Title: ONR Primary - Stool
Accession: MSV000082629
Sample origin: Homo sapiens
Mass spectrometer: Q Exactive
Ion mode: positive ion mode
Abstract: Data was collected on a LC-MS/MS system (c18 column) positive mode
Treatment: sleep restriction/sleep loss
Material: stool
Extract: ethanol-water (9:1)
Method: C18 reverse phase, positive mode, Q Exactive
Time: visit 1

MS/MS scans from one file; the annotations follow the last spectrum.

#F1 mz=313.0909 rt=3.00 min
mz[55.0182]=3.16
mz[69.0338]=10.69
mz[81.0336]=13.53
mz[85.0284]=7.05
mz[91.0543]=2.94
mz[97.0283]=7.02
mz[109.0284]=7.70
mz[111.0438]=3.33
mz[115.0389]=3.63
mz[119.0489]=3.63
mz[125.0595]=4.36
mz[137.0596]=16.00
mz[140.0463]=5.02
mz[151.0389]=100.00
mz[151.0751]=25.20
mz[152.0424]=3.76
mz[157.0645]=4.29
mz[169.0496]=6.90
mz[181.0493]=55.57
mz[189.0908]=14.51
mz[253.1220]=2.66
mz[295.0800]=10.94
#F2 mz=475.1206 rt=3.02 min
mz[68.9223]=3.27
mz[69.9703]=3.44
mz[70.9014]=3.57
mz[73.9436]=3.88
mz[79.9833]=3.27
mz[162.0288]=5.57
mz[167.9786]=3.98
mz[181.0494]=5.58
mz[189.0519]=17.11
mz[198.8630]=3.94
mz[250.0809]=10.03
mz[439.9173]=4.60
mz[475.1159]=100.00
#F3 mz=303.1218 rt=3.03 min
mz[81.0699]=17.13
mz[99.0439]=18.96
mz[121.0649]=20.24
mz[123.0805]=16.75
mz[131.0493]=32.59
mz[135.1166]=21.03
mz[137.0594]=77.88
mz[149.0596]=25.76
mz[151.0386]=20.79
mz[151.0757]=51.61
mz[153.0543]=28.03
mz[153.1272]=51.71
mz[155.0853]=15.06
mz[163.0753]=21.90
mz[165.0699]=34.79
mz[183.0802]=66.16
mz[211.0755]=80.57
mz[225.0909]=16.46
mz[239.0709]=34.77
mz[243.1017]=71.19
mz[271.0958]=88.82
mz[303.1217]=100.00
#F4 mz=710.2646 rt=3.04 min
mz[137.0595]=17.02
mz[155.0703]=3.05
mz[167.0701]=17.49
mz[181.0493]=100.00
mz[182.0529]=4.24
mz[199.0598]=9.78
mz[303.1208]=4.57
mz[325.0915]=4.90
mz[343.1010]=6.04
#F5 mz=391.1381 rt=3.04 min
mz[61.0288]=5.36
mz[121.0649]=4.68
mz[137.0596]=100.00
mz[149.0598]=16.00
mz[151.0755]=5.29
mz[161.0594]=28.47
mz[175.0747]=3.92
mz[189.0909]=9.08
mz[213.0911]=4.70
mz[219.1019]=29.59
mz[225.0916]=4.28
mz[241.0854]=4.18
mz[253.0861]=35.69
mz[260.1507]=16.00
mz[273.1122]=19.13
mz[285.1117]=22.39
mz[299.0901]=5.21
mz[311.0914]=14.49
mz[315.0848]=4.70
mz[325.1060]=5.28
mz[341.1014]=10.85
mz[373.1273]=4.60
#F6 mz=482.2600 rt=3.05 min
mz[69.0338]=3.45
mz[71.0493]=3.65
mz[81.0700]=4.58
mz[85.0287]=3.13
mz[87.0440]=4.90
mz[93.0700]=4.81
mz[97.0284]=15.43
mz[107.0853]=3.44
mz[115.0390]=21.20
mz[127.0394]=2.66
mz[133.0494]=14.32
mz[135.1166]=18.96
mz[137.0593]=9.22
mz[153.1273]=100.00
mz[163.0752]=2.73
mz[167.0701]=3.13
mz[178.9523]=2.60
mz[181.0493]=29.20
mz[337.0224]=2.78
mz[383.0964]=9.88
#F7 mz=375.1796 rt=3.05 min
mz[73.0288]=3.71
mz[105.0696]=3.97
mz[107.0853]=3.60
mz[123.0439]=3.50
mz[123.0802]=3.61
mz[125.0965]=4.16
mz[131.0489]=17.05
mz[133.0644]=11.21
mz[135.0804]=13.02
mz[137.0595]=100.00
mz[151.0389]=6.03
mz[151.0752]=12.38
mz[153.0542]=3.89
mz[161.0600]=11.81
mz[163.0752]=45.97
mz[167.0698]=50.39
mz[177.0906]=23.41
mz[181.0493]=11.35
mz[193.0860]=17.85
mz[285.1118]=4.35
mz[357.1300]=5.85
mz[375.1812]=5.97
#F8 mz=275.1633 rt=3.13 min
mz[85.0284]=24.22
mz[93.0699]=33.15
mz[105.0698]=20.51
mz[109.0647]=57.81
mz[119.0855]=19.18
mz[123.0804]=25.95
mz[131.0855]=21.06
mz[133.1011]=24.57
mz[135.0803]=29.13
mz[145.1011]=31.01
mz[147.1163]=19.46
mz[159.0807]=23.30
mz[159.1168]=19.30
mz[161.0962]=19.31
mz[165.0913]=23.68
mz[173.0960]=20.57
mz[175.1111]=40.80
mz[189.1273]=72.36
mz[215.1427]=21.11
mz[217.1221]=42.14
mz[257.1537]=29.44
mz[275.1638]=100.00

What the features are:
F1 (313.0909): Composition C14H17O8+; not identified further. (p = 0.98).
Assigned peaks: m/z 69.0338 C4H5O+; m/z 81.0336 C5H5O+; m/z 85.0284 C4H5O2+; m/z 97.0283 C5H5O2+; m/z 109.0284 C6H5O2+; m/z 125.0595 C7H9O2+; m/z 137.0596 C8H9O2+; m/z 151.0389 C8H7O3+; m/z 151.0751 C9H11O2+; m/z 157.0645 C11H9O+; m/z 169.0496 C8H9O4+; m/z 181.0493 C9H9O4+; m/z 189.0908 C12H13O2+
F2 (475.1206): Not annotated.
F3 (303.1218): Composition C17H19O5+; not identified further.
Assigned peaks: m/z 81.0699 C6H9+; m/z 99.0439 C5H7O2+; m/z 121.0649 C8H9O+; m/z 131.0493 C9H7O+; m/z 135.1166 C10H15+; m/z 137.0594 C8H9O2+; m/z 149.0596 C9H9O2+; m/z 151.0386 C8H7O3+; m/z 151.0757 C9H11O2+; m/z 153.0543 C8H9O3+; m/z 155.0853 C12H11+; m/z 163.0753 C10H11O2+; m/z 165.0699 C13H9+; m/z 183.0802 C13H11O+; m/z 211.0755 C14H11O2+; m/z 225.0909 C15H13O2+; m/z 239.0709 C15H11O3+; m/z 243.1017 C15H15O3+; m/z 271.0958 C16H15O4+; m/z 303.1217 C17H19O5+ (precursor)
F4 (710.2646): Ion C33H44NO16+, likely [M+NH4]+ of C33H40O16; structure open.
Assigned peaks: m/z 137.0595 C8H9O2+; m/z 167.0701 C9H11O3+; m/z 181.0493 C9H9O4+; m/z 199.0598 C9H11O5+; m/z 325.0915 C15H17O8+
F5 (391.1381): Ion C20H23O8+, likely [M+H]+ of C20H22O8; structure open. (p = 0.74).
Assigned peaks: m/z 61.0288 C2H5O2+; m/z 121.0649 C8H9O+; m/z 137.0596 C8H9O2+; m/z 149.0598 C9H9O2+; m/z 151.0755 C9H11O2+; m/z 161.0594 C10H9O2+; m/z 189.0909 C12H13O2+; m/z 213.0911 C14H13O2+; m/z 219.1019 C13H15O3+; m/z 225.0916 C15H13O2+; m/z 241.0854 C15H13O3+; m/z 253.0861 C16H13O3+; m/z 273.1122 C16H17O4+; m/z 285.1117 C17H17O4+; m/z 311.0914 C18H15O5+; m/z 325.1060 C19H17O5+; m/z 341.1014 C19H17O6+; m/z 373.1273 C20H21O7+
F6 (482.2600): Ion C21H40NO11+, likely [M+NH4]+ of C21H36O11; structure open. (p = 0.97).
Structure candidates for C21H36O11 [M+NH4]+, most likely first: C=CC1(C)CCC(C(C)(C)OC2OC(COC3OCC(O)(CO)C3O)C(O)C(O)C2O)O1 0.13; CC1(C)C2CCC(O)(COC3OC(COC4OCC(O)(CO)C4O)C(O)C(O)C3O)C1C2 0.04; CC1(C)OC2(C)CCC1CC2OC1OC(COC2OCC(O)(CO)C2O)C(O)C(O)C1O 0.04; Linalool oxide D 3-[apiosyl-(1->6)-glucoside], C=CC1(C)CCC(OC2OC(COC3OCC(O)(CO)C3O)C(O)C(O)C2O)C(C)(C)O1 0.04; none of these 0.75
Assigned peaks: m/z 81.0700 C6H9+; m/z 87.0440 C4H7O2+; m/z 93.0700 C7H9+; m/z 97.0284 C5H5O2+; m/z 115.0390 C5H7O3+; m/z 133.0494 C5H9O4+; m/z 135.1166 C10H15+; m/z 137.0593 C8H9O2+; m/z 153.1273 C10H17O+; m/z 181.0493 C9H9O4+
F7 (375.1796): Composition C21H27O6+; not identified further. (p = 1.00).
Structure candidates, most likely first: COc1cc(CC(CO)C(CO)Cc2cc(OC)c(O)c(OC)c2)ccc1O as [M+H-H2O]+ 0.18; COc1cc(CC2COCC2Cc2cc(OC)c(O)c(OC)c2)ccc1O as [M+H]+ (in silico) 0.04; none of these 0.78
Assigned peaks: m/z 131.0489 C9H7O+; m/z 133.0644 C9H9O+; m/z 137.0595 C8H9O2+; m/z 151.0389 C8H7O3+; m/z 151.0752 C9H11O2+; m/z 161.0600 C10H9O2+; m/z 163.0752 C10H11O2+; m/z 167.0698 C9H11O3+; m/z 177.0906 C11H13O2+; m/z 181.0493 C9H9O4+; m/z 193.0860 C11H13O3+; m/z 285.1118 C17H17O4+; m/z 375.1812 C21H27O6+ (precursor)
F8 (275.1633): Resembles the [M+H-2H2O]+ spectrum of Dihydroartemisinin (CC1CCC2C(C)C(O)OC3OC4(C)CCC1C32OO4, m/z 249.1485); the precursor differs by +C2H2. 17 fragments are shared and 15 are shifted. That gives C17H23O3+. The scaffold is a hypothesis.
Assigned peaks: m/z 93.0699 C7H9+; m/z 105.0698 C8H9+; m/z 109.0647 C7H9O+; m/z 119.0855 C9H11+; m/z 131.0855 C10H11+; m/z 133.1011 C10H13+; m/z 145.1011 C11H13+; m/z 147.1163 C11H15+; m/z 159.0807 C11H11O+; m/z 159.1168 C12H15+; m/z 161.0962 C11H13O+; m/z 173.0960 C12H13O+; m/z 175.1111 C12H15O+; m/z 189.1273 C13H17O+; m/z 215.1427 C15H19O+; m/z 217.1221 C14H17O2+; m/z 257.1537 C17H21O2+; m/z 275.1638 C17H23O3+ (precursor)
